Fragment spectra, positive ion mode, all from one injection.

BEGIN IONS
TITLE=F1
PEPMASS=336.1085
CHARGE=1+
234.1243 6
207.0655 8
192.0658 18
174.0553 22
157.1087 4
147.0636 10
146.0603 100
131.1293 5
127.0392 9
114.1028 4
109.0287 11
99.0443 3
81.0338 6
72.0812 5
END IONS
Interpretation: Composition C16H18NO7+; not identified further. Confidence 1.00. Observed at 2.0 min.
Ranked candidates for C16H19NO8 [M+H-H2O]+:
2-oxindole-3-acetyl-glucose, O=C(CC1C(=O)Nc2ccccc21)OC1OC(CO)C(O)C(O)C1O, p=8%
O=C(CC1C(=O)Nc2ccccc21)OCC1OC(O)C(O)C(O)C1O (in silico), p=5%
none of these, p=87%

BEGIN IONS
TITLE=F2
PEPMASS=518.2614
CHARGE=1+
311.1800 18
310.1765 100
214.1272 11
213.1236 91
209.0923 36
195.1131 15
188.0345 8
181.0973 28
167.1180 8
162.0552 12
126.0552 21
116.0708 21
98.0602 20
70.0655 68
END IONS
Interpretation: Ion C25H36N5O7+, likely [M+H]+ of C25H35N5O7; structure open. Confidence 0.99. Observed at 2.4 min.

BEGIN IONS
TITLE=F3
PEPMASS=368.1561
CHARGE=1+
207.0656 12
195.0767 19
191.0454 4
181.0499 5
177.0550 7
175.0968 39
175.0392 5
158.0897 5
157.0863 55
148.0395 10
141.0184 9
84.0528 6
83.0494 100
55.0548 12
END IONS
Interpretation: Ion C14H26NO10+, likely [M+NH4]+ of C14H22O10; structure open. Confidence 0.99. Observed at 2.1 min.

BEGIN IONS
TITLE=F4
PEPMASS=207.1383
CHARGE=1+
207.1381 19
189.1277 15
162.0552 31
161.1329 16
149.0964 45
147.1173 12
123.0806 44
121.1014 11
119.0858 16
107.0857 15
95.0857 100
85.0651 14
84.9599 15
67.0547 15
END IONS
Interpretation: Composition C13H19O2+; not identified further. Confidence 1.00. Observed at 2.2 min.

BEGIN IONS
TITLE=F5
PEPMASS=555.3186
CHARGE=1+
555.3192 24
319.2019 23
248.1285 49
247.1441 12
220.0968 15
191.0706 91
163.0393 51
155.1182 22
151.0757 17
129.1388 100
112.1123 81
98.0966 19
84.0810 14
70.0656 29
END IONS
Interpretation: Ion C30H43N4O6+, likely [M+H]+ of C30H42N4O6; structure open. Confidence 0.94. Observed at 2.3 min.

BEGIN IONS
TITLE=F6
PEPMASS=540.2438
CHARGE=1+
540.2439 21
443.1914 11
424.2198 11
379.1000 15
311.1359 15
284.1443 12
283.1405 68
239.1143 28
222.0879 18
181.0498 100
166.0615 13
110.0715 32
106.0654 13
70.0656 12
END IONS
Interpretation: Ion C25H35N5NaO7+, likely [M+Na]+ of C25H35N5O7; structure open. Another ion of the same compound would help confirm this. Confidence 0.92. Observed at 2.1 min.

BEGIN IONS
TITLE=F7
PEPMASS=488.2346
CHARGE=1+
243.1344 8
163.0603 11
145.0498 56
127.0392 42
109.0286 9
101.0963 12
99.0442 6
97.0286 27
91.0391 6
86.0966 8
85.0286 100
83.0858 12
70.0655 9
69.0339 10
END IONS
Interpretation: Ion C19H38NO13+, likely [M+NH4]+ of C19H34O13; structure open. Likely class: Fatty Acyls. Confidence 0.99. Observed at 2.3 min.

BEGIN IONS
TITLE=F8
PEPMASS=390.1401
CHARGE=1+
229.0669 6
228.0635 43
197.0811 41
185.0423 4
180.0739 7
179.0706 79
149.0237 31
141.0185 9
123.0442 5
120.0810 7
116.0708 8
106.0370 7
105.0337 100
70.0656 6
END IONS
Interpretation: Ion C16H24NO10+, likely [M+NH4]+ of C16H20O10; structure open. Likely class: Organooxygen compounds. Confidence 0.94. Observed at 2.4 min.
Ranked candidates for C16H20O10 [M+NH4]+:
O=C(OCC(O)COC1OC(C(=O)O)C(O)C(O)C1O)c1ccccc1, p=18%
O=C(OCC(CO)OC1OC(C(=O)O)C(O)C(O)C1O)c1ccccc1 (in silico), p=12%
none of these, p=70%

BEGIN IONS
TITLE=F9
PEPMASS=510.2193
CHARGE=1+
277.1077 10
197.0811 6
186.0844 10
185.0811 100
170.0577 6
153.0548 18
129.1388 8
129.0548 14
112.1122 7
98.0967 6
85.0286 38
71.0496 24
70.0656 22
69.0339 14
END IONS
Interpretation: Composition C21H36NO13+; not identified further. Confidence 1.00. Observed at 2.2 min.

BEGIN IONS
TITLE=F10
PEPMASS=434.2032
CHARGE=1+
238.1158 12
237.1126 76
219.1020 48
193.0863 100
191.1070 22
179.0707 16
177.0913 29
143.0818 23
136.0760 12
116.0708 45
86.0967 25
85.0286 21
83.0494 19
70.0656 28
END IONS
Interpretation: Composition C19H32NO10+; not identified further. Confidence 0.98. Observed at 2.2 min.

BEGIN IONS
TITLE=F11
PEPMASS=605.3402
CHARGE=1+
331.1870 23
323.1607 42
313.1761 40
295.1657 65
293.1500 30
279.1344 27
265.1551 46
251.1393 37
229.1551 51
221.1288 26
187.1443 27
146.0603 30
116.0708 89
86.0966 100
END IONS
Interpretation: Ion C27H49N4O11+, likely [M+H]+ of C27H48N4O11; structure open. Likely class: Carboxylic acids and derivatives. Confidence 0.91. Observed at 2.5 min.

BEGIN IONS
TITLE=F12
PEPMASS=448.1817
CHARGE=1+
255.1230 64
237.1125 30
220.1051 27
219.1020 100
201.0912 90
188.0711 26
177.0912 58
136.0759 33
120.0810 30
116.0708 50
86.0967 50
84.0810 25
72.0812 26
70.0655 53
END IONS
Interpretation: Composition C19H30NO11+; not identified further. Confidence 1.00. Observed at 2.3 min.

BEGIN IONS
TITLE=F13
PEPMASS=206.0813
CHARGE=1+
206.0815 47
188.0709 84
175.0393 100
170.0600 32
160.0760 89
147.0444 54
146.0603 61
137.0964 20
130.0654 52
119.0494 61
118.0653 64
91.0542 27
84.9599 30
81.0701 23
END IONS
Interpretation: Composition C11H12NO3+; not identified further. Confidence 1.00. Observed at 2.4 min.

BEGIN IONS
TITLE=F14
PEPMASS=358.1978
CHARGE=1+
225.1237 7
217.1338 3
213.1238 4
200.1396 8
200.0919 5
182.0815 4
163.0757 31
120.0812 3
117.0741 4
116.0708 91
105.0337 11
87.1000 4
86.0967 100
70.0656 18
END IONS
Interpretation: Ion C16H28N3O6+, likely [M+H]+ of C16H27N3O6; structure open. Likely class: Carboxylic acids and derivatives. Confidence 1.00. Observed at 2.4 min.

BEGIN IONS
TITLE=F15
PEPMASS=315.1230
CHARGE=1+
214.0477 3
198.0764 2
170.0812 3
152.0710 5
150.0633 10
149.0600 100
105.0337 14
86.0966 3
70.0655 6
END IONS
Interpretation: Unassigned. Observed at 2.2 min.

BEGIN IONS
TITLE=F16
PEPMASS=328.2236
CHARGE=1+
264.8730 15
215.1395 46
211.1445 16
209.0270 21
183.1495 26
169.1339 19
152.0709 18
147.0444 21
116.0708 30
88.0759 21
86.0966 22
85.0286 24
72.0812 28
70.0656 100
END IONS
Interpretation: Ion C16H30N3O4+, likely [M+H]+ of C16H29N3O4; structure open. Confidence 0.99. Observed at 2.2 min.
Ranked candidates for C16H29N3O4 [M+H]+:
Ile-Pro-Val, CCC(C)C(N)C(=O)N1CCCC1C(=O)NC(C(=O)O)C(C)C, p=6%
Leu-Val-Pro, CC(C)CC(N)C(=O)NC(C(=O)N1CCCC1C(=O)O)C(C)C, p=4%
Ile-Val-Pro, CCC(C)C(N)C(=O)NC(C(=O)N1CCCC1C(=O)O)C(C)C, p=3%
none of these, p=87%

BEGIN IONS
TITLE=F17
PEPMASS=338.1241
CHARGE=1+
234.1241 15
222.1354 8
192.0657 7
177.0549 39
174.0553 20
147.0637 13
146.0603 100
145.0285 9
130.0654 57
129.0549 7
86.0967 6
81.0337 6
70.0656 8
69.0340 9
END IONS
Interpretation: Ion C16H20NO7+, likely [M+H]+ of C16H19NO7; structure open. Confidence 0.96. Observed at 2.0 min.

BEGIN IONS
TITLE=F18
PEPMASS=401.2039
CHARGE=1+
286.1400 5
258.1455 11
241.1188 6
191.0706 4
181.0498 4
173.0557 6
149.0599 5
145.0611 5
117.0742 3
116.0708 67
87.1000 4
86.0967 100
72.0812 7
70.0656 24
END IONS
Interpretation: Ion C17H29N4O7+, likely [M+H]+ of C17H28N4O7; structure open. Confidence 0.98. Observed at 2.1 min.

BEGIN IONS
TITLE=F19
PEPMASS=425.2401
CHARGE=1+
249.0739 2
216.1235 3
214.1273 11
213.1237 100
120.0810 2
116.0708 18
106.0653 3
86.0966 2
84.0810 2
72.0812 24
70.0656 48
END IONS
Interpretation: Composition C20H33N4O6+; not identified further. Likely class: Polypeptides. Confidence 0.99. Observed at 2.1 min.

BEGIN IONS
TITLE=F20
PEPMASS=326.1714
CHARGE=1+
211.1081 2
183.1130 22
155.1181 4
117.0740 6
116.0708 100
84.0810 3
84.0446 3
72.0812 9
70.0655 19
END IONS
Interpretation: Composition C15H24N3O5+; not identified further. Likely class: Carboxylic acids and derivatives. Confidence 0.97. Observed at 2.1 min.
Ranked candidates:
Glu-Val-Pro, CC(C)C(NC(=O)C(N)CCC(=O)O)C(=O)N1CCCC1C(=O)O as [M+H-H2O]+, p=10%
CC(C)C(NC(=O)C1CCC(=O)N1)C(=O)N1CCCC1C(=O)O as [M+H]+ (in silico), p=7%
none of these, p=83%

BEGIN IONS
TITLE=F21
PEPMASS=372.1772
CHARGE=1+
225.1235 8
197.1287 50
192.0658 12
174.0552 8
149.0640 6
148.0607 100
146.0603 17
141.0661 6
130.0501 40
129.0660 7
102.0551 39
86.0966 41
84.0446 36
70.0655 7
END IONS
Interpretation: Ion C16H26N3O7+, likely [M+H]+ of C16H25N3O7; structure open. Likely class: Polypeptides. Confidence 0.91. Observed at 2.0 min.
Ranked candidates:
CC(C)CC(NC(=O)C1CCC(=O)N1)C(=O)NC(CCC(=O)O)C(=O)O as [M+H]+ (in silico), p=15%
Glu-Leu-Glu, CC(C)CC(NC(=O)C(N)CCC(=O)O)C(=O)NC(CCC(=O)O)C(=O)O as [M+H-H2O]+, p=10%
none of these, p=75%

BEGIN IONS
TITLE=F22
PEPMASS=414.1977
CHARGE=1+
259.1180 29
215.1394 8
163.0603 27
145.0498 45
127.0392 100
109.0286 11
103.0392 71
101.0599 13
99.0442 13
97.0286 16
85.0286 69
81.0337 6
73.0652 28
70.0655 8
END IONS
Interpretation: Ion C16H32NO11+, likely [M+NH4]+ of C16H28O11; structure open. Confidence 0.98. Observed at 1.9 min.

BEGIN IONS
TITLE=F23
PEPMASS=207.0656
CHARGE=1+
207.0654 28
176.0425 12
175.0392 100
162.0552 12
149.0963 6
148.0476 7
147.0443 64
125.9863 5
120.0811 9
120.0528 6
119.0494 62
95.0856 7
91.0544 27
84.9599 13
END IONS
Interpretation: Composition C11H11O4+; not identified further. Likely class: Cinnamic acids and derivatives. Confidence 1.00. Observed at 2.3 min.

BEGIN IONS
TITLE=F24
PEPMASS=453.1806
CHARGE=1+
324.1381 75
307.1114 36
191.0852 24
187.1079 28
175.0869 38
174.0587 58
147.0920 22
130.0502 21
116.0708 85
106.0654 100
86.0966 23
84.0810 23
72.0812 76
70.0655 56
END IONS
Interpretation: Ion C20H29N4O6S+, likely [M+H]+ of C20H28N4O6S; structure open. Likely class: Carboxylic acids and derivatives. Confidence 0.91. Observed at 2.1 min.
Ranked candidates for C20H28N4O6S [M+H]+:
CC1(C)SC(CNC(=O)C(NC(=O)CCC(N)C(=O)O)c2ccccc2)NC1C(=O)O (in silico), p=17%
none of these, p=83%

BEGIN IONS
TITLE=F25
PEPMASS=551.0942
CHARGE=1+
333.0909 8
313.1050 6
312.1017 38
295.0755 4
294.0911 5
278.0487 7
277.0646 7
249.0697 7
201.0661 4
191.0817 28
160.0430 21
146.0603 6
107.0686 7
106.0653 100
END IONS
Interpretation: Unknown. Observed at 2.3 min.

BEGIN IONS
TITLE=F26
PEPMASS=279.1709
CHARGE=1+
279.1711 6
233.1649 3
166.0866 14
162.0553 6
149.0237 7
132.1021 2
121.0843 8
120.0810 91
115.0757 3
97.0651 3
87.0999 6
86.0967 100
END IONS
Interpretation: Level 3: C15H22N2O3 | [M+H]+ | H-Leu-Phe-OH or isomer | CC(C)CC(N)C(=O)NC(Cc1ccccc1)C(=O)O. Class: Organic acids and derivatives / Carboxylic acids and derivatives. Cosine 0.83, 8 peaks. Observed at 2.5 min.

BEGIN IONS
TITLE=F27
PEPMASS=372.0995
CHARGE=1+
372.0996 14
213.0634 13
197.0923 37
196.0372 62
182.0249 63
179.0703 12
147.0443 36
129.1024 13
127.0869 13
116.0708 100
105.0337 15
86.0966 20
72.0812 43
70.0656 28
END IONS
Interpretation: Ampicillin, CC1(C)SC2C(NC(=O)C(N)c3ccccc3)C(=O)N2C1C(=O)O or a close isomer (C16H19N3O4S, [M+Na]+). Likely class: Lactams. Another ion of the same compound would help confirm this. Confidence 0.91. Observed at 2.2 min.

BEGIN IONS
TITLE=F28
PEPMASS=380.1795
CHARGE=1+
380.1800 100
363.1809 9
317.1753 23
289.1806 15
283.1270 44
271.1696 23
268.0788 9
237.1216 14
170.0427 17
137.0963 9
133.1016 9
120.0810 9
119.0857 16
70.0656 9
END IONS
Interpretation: Ion C16H27N3NaO6+, likely [M+Na]+ of C16H27N3O6; structure open. Likely class: Carboxylic acids and derivatives. Another ion of the same compound would help confirm this. Confidence 0.93. Observed at 2.4 min.

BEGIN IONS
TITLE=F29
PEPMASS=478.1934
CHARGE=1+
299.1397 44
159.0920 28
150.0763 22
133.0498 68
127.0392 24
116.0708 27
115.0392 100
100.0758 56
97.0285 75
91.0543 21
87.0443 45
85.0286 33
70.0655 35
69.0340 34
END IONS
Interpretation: Composition C20H32NO12+; not identified further. Confidence 0.97. Observed at 2.1 min.

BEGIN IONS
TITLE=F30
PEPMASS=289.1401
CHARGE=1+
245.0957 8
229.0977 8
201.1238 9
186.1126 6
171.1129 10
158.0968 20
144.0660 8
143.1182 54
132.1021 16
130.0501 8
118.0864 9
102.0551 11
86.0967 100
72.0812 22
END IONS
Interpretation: Ion C12H21N2O6+, likely [M+H]+ of C12H20N2O6; structure open. Likely class: Carboxylic acids and derivatives. Confidence 0.98. Observed at 2.0 min.

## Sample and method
Sample origin: Mus musculus
MS platform: Q Exactive
Material: feces
Method: C18 positive mode DDA Q Exactive
Project: Maternal Infant Mouse Antibiotics
